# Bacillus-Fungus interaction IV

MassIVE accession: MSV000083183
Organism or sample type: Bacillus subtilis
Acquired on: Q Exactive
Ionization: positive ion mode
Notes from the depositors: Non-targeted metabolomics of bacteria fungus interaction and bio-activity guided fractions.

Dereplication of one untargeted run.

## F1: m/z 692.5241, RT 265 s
81.0701 | 16 C6H9+
83.0857 | 14 C6H11+
85.1014 | 6 C6H13+
95.0856 | 18 C7H11+
97.1012 | 12 C7H13+
109.1015 | 13 C8H13+
111.1169 | 6 C8H15+
123.1169 | 8 C9H15+
137.1328 | 5 C10H17+
190.0082 | 2
254.7928 | 3
268.2664 | 4
298.8898 | 2
299.2588 | 4 C18H35O3+
315.9672 | 3
521.7930 | 3
537.4864 | 15 C34H65O4+ loss of C3H10NO4P
551.5046 | 100 C35H67O4+ loss of C2H8NO4P
611.9776 | 3
ID: Level 3: PE 32:0 | C37H74NO8P | [M+H]+.

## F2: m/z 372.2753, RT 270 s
81.0702 | 6 C6H9+
83.0858 | 3 C6H11+
88.0395 | 12 C3H6NO2+
93.0701 | 3 C7H9+
95.0856 | 10 C7H11+
97.0649 | 2 C6H9O+
106.0500 | 100 C3H8NO3+
107.0860 | 4 C8H11+
109.1015 | 8 C8H13+
119.0858 | 2
120.0655 | 2
121.1014 | 3 C9H13+
123.1169 | 2 C9H15+
133.1014 | 2
135.1172 | 3 C10H15+
147.1174 | 2
149.1328 | 4 C11H17+
161.1327 | 3
175.1483 | 6
231.2117 | 2
336.2529 | 3
354.2644 | 20 C20H36NO4+ loss of H2O
ID: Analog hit: FA 18:1 amide of serine | [M+H]+ | delta +1.9793 | +O -CH2. Likely C20H37NO5, observed as [M+H]+. Treat the relationship as a lead only.

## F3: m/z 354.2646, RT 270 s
79.0545 | 2 C6H7+
81.0703 | 8 C6H9+
83.0856 | 3 C6H11+
88.0396 | 13 C3H6NO2+
93.0702 | 4 C7H9+
95.0855 | 12 C7H11+
97.0652 | 2 C6H9O+
106.0500 | 100 C3H8NO3+
108.0537 | 2
109.1013 | 7 C8H13+
119.0859 | 2 C9H11+
120.0654 | 2
121.1019 | 2 C9H13+
123.1169 | 2 C9H15+
133.1012 | 3 C10H13+
135.1172 | 4 C10H15+
161.1327 | 4 C12H17+ loss of C8H19NO4
175.1487 | 3 C13H19+ loss of C7H17NO4
336.2530 | 3 C20H34NO3+ loss of H2O
354.2640 | 17 C20H36NO4+ (precursor)
ID: Level 3: related to FA 18:2 amide of serine, with -CH2 (-14.0157 Da). Likely C20H35NO4, observed as [M+H]+. Likely change: one CH2 fewer (demethylated form or lower homolog). May be an in-source fragment of F2.
